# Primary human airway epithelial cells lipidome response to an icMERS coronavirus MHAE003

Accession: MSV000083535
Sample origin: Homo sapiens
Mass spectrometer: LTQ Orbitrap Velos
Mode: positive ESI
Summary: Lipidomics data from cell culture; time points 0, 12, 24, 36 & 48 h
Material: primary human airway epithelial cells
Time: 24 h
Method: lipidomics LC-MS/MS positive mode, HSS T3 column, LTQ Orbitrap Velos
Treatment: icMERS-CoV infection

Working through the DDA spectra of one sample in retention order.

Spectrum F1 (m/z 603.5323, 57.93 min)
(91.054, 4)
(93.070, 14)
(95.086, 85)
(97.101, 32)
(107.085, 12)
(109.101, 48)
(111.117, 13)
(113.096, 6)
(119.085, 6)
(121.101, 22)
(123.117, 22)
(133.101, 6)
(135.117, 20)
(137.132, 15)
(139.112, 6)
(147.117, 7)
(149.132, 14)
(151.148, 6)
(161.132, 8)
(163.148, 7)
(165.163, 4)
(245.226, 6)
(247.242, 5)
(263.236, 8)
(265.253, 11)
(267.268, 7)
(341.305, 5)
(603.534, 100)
C39H71O4+; most likely C39H72O5 as [M+H-H2O]+. No structure assigned.
Peak formulas, by exact mass: 91.054 C7H7+; 93.070 C7H9+; 95.086 C7H11+; 97.101 C7H13+; 107.085 C8H11+; 109.101 C8H13+; 111.117 C8H15+; 113.096 C7H13O+; 119.085 C9H11+; 121.101 C9H13+; 123.117 C9H15+; 133.101 C10H13+; 135.117 C10H15+; 137.132 C10H17+; 139.112 C9H15O+; 147.117 C11H15+; 149.132 C11H17+; 151.148 C11H19+; 161.132 C12H17+; 163.148 C12H19+; 165.163 C12H21+; 245.226 C18H29+; 247.242 C18H31+; 263.236 C18H31O+; 265.253 C18H33O+; 267.268 C18H35O+; 341.305 C21H41O3+; 603.534 C39H71O4+ (precursor)

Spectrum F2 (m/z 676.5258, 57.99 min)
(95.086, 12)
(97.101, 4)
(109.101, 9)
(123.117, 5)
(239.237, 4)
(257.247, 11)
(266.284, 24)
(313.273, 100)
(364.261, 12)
C37H75NO7P+; most likely C37H74NO7P as [M+H]+. No structure assigned.
Peak formulas, by exact mass: 95.086 C7H11+; 97.101 C7H13+; 109.101 C8H13+; 123.117 C9H15+; 239.237 C16H31O+; 257.247 C16H33O2+; 266.284 C18H36N+; 313.273 C19H37O3+; 364.261 C18H39NO4P+

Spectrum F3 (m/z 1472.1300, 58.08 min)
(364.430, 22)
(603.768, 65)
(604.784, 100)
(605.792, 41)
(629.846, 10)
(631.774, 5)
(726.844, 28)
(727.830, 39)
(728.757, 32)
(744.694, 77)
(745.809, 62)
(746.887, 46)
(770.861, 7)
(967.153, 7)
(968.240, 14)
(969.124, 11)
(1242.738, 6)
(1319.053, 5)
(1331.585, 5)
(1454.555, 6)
Not annotated.

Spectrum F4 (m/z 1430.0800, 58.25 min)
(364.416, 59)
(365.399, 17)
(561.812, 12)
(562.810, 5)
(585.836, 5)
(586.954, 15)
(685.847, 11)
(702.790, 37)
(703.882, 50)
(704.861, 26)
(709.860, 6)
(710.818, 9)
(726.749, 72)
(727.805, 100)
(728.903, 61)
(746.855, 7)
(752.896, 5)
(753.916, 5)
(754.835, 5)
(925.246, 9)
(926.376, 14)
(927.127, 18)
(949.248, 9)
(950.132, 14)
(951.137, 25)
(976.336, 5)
No annotation.

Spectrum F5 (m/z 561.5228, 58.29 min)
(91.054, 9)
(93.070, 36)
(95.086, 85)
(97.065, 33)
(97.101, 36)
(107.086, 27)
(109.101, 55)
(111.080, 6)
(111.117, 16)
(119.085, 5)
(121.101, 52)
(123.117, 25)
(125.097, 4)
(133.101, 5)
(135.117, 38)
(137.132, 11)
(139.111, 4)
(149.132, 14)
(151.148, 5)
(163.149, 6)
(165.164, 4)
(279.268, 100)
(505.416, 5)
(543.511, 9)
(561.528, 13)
C37H69O3+; most likely C37H68O3 as [M+H]+. No structure assigned.
Peak formulas, by exact mass: 91.054 C7H7+; 93.070 C7H9+; 95.086 C7H11+; 97.065 C6H9O+; 97.101 C7H13+; 107.086 C8H11+; 109.101 C8H13+; 111.080 C7H11O+; 111.117 C8H15+; 119.085 C9H11+; 121.101 C9H13+; 123.117 C9H15+; 125.097 C8H13O+; 133.101 C10H13+; 135.117 C10H15+; 137.132 C10H17+; 139.111 C9H15O+; 149.132 C11H17+; 151.148 C11H19+; 163.149 C12H19+; 165.164 C12H21+; 279.268 C19H35O+; 543.511 C37H67O2+; 561.528 C37H69O3+ (precursor)

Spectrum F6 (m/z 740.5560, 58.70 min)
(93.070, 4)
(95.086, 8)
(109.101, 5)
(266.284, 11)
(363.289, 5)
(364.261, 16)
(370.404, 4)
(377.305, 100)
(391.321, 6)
Ion formula C42H79NO7P+; adduct and structure open.
Peak formulas, by exact mass: 93.070 C7H9+; 95.086 C7H11+; 109.101 C8H13+; 266.284 C18H36N+; 363.289 C23H39O3+; 364.261 C18H39NO4P+; 370.404 C24H52NO+; 377.305 C24H41O3+; 391.321 C25H43O3+

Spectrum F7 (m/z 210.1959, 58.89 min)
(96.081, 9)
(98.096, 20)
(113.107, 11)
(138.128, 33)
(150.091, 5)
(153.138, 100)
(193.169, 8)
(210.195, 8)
C12H24N3+; most likely C12H23N3 as [M+H]+. No structure assigned.
Peak formulas, by exact mass: 96.081 C6H10N+; 98.096 C6H12N+; 113.107 C6H13N2+; 138.128 C9H16N+; 153.138 C9H17N2+; 193.169 C12H21N2+; 210.195 C12H24N3+ (precursor)

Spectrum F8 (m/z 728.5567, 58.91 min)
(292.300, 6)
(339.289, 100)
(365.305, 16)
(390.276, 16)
C41H79NO7P+; most likely C41H78NO7P as [M+H]+. No structure assigned.
Peak formulas, by exact mass: 292.300 C20H38N+; 339.289 C21H39O3+; 365.305 C23H41O3+; 390.276 C20H41NO4P+

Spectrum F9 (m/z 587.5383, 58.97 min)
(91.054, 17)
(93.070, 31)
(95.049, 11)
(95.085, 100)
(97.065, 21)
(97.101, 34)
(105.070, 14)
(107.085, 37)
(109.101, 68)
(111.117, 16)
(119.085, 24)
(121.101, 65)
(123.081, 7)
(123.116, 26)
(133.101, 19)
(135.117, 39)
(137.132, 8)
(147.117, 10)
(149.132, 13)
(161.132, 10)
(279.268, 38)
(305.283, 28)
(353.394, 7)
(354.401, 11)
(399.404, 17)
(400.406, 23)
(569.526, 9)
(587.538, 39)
Best ion formula, uncertain: C39H71O3+.
Peak formulas, by exact mass: 91.054 C7H7+; 93.070 C7H9+; 95.049 C6H7O+; 95.085 C7H11+; 97.065 C6H9O+; 97.101 C7H13+; 105.070 C8H9+; 107.085 C8H11+; 109.101 C8H13+; 111.117 C8H15+; 119.085 C9H11+; 121.101 C9H13+; 123.081 C8H11O+; 123.116 C9H15+; 133.101 C10H13+; 135.117 C10H15+; 137.132 C10H17+; 147.117 C11H15+; 149.132 C11H17+; 161.132 C12H17+; 279.268 C19H35O+; 305.283 C21H37O+; 400.406 C29H52+•; 569.526 C39H69O2+; 587.538 C39H71O3+ (precursor)

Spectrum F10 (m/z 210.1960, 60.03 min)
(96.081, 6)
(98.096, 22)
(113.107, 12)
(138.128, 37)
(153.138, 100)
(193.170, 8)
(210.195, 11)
C12H24N3+; most likely C12H23N3 as [M+H]+. No structure assigned.
Peak formulas, by exact mass: 96.081 C6H10N+; 98.096 C6H12N+; 113.107 C6H13N2+; 138.128 C9H16N+; 153.138 C9H17N2+; 193.170 C12H21N2+; 210.195 C12H24N3+ (precursor)

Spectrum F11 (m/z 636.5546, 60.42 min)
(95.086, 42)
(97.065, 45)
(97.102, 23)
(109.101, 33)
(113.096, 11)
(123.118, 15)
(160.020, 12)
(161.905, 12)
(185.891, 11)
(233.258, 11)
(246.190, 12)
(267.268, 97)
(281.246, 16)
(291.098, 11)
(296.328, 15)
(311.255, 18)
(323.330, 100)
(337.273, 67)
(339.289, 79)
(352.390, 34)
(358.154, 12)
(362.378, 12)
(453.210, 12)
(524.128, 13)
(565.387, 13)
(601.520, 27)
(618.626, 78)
Fragments are those of a diacylglycerol. Mass fits DG 18:1_18:2, C39H70O5, as [M+NH4]+.
Peak formulas, by exact mass: 95.086 C7H11+; 97.065 C6H9O+; 97.102 C7H13+; 109.101 C8H13+; 113.096 C7H13O+; 267.268 C18H35O+; 281.246 C18H33O2+; 323.330 C22H43O+; 337.273 C21H37O3+; 339.289 C21H39O3+; 362.378 C25H48N+; 601.520 C39H69O4+

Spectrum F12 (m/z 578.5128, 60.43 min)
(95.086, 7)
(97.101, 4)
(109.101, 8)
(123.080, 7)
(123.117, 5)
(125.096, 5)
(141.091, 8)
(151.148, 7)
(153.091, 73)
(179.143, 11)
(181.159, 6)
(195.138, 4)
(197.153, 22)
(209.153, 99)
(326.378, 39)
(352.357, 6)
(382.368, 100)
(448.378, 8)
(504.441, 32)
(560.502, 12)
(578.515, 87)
Ion formula C36H68NO4+; adduct and structure open.
Peak formulas, by exact mass: 95.086 C7H11+; 97.101 C7H13+; 109.101 C8H13+; 123.080 C8H11O+; 123.117 C9H15+; 125.096 C8H13O+; 141.091 C8H13O2+; 151.148 C11H19+; 153.091 C9H13O2+; 179.143 C12H19O+; 181.159 C12H21O+; 195.138 C12H19O2+; 197.153 C12H21O2+; 209.153 C13H21O2+; 326.378 C22H48N+; 352.357 C23H46NO+; 382.368 C24H48NO2+; 448.378 C28H50NO3+; 504.441 C32H58NO3+; 560.502 C36H66NO3+; 578.515 C36H68NO4+ (precursor)

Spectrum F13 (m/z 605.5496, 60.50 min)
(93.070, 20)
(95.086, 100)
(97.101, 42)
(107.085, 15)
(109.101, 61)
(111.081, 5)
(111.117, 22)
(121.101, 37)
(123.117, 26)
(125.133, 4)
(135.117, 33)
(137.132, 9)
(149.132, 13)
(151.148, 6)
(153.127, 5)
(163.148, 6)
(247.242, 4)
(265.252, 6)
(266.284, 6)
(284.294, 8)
Ion formula C39H73O4+; adduct and structure open. Likely class: Glycerolipids.
Peak formulas, by exact mass: 93.070 C7H9+; 95.086 C7H11+; 97.101 C7H13+; 107.085 C8H11+; 109.101 C8H13+; 111.081 C7H11O+; 111.117 C8H15+; 121.101 C9H13+; 123.117 C9H15+; 125.133 C9H17+; 135.117 C10H15+; 137.132 C10H17+; 149.132 C11H17+; 151.148 C11H19+; 153.127 C10H17O+; 163.148 C12H19+; 247.242 C18H31+; 265.252 C18H33O+

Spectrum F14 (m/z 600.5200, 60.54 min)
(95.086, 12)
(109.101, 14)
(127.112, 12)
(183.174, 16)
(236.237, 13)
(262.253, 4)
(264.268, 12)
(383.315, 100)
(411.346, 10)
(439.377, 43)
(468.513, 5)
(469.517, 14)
[M+NH4]+ of TG 32:0, C35H66O6 (rule-based lipid annotation).
Peak formulas, by exact mass: 95.086 C7H11+; 109.101 C8H13+; 127.112 C8H15O+; 183.174 C12H23O+; 236.237 C16H30N+; 262.253 C18H32N+; 264.268 C18H34N+; 383.315 C23H43O4+; 411.346 C25H47O4+; 439.377 C27H51O4+; 468.513 C31H66NO+

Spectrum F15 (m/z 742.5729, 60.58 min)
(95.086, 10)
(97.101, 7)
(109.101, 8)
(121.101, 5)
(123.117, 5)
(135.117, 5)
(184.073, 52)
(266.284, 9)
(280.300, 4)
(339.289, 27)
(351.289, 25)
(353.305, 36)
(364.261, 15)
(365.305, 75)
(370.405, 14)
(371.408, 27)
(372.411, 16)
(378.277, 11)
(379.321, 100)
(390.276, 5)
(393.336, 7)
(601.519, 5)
Lipid: PC O-34:3 (C42H80NO7P, [M+H]+). Sum composition; the individual chains are not resolved.
Peak formulas, by exact mass: 95.086 C7H11+; 97.101 C7H13+; 109.101 C8H13+; 121.101 C9H13+; 123.117 C9H15+; 135.117 C10H15+; 184.073 C5H15NO4P+; 266.284 C18H36N+; 280.300 C19H38N+; 339.289 C21H39O3+; 351.289 C22H39O3+; 353.305 C22H41O3+; 364.261 C18H39NO4P+; 365.305 C23H41O3+; 370.405 C24H52NO+; 378.277 C19H41NO4P+; 379.321 C24H43O3+; 390.276 C20H41NO4P+; 393.336 C25H45O3+; 601.519 C39H69O4+

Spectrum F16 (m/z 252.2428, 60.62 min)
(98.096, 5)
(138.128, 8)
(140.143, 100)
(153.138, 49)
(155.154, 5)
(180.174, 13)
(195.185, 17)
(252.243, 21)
C15H30N3+; most likely C15H29N3 as [M+H]+. No structure assigned.
Peak formulas, by exact mass: 98.096 C6H12N+; 138.128 C9H16N+; 140.143 C9H18N+; 153.138 C9H17N2+; 155.154 C9H19N2+; 180.174 C12H22N+; 195.185 C12H23N2+; 252.243 C15H30N3+ (precursor)

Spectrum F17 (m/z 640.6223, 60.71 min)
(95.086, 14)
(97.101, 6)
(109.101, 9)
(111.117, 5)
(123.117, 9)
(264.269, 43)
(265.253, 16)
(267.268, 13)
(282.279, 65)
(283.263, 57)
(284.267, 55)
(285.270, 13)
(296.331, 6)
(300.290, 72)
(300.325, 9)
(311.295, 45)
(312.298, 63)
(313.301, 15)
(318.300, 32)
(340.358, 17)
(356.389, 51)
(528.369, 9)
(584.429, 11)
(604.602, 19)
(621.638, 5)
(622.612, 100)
Ion formula C40H82NO4+; adduct and structure open. Likely class: Sphingolipids.
Peak formulas, by exact mass: 95.086 C7H11+; 97.101 C7H13+; 109.101 C8H13+; 111.117 C8H15+; 123.117 C9H15+; 264.269 C18H34N+; 265.253 C18H33O+; 267.268 C18H35O+; 282.279 C18H36NO+; 283.263 C18H35O2+; 296.331 C20H42N+; 300.290 C18H38NO2+; 300.325 C19H42NO+; 311.295 C20H39O2+; 318.300 C18H40NO3+; 340.358 C22H46NO+; 356.389 C23H50NO+; 604.602 C40H78NO2+; 622.612 C40H80NO3+

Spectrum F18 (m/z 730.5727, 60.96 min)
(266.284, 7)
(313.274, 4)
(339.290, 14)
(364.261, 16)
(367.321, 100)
Ion formula C41H81NO7P+; adduct and structure open.
Peak formulas, by exact mass: 266.284 C18H36N+; 313.274 C19H37O3+; 339.290 C21H39O3+; 367.321 C23H43O3+

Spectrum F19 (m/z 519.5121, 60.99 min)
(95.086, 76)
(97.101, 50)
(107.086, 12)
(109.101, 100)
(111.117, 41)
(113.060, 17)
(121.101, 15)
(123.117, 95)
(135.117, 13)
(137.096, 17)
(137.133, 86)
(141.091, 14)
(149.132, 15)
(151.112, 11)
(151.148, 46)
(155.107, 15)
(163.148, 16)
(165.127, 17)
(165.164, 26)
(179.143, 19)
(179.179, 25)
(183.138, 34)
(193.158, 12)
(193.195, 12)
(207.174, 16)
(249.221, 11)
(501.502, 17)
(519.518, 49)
C35H67O2+; most likely C35H66O2 as [M+H]+. No structure assigned.
Ranked candidates for C35H66O2 [M+H]+: CCCCCCCCCCCCCCCCCCCCCCCCCCCCCCC1=CC(C)OC1=O (in silico): 0.12; none of these: 0.88
Peak formulas, by exact mass: 95.086 C7H11+; 97.101 C7H13+; 107.086 C8H11+; 109.101 C8H13+; 111.117 C8H15+; 113.060 C6H9O2+; 121.101 C9H13+; 123.117 C9H15+; 135.117 C10H15+; 137.096 C9H13O+; 137.133 C10H17+; 141.091 C8H13O2+; 149.132 C11H17+; 151.112 C10H15O+; 151.148 C11H19+; 155.107 C9H15O2+; 163.148 C12H19+; 165.127 C11H17O+; 165.164 C12H21+; 179.143 C12H19O+; 179.179 C13H23+; 183.138 C11H19O2+; 193.158 C13H21O+; 193.195 C14H25+; 207.174 C14H23O+; 249.221 C17H29O+; 501.502 C35H65O+; 519.518 C35H67O2+ (precursor)

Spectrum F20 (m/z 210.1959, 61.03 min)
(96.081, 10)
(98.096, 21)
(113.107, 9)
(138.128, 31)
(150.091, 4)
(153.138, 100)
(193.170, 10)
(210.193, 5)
C12H24N3+; most likely C12H23N3 as [M+H]+. No structure assigned.
Peak formulas, by exact mass: 96.081 C6H10N+; 98.096 C6H12N+; 113.107 C6H13N2+; 138.128 C9H16N+; 153.138 C9H17N2+; 193.170 C12H21N2+

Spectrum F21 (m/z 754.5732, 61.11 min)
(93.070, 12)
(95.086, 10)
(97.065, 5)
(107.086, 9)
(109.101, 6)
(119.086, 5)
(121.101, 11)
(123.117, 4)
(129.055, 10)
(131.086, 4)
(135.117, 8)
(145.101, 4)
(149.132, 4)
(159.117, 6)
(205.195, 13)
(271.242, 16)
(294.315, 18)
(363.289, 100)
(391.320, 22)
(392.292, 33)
Ion formula C43H81NO7P+; adduct and structure open. Likely class: Glycerophospholipids.
Peak formulas, by exact mass: 93.070 C7H9+; 95.086 C7H11+; 97.065 C6H9O+; 107.086 C8H11+; 109.101 C8H13+; 119.086 C9H11+; 121.101 C9H13+; 123.117 C9H15+; 129.055 C6H9O3+; 131.086 C10H11+; 135.117 C10H15+; 145.101 C11H13+; 149.132 C11H17+; 159.117 C12H15+; 205.195 C15H25+; 271.242 C20H31+; 294.315 C20H40N+; 363.289 C23H39O3+; 391.320 C25H43O3+; 392.292 C20H43NO4P+

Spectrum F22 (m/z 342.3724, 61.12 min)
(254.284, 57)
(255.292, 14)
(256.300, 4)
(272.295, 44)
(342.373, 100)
Ion formula C22H48NO+; adduct and structure open.
Peak formulas, by exact mass: 254.284 C17H36N+; 256.300 C17H38N+; 272.295 C17H38NO+; 342.373 C22H48NO+ (precursor)
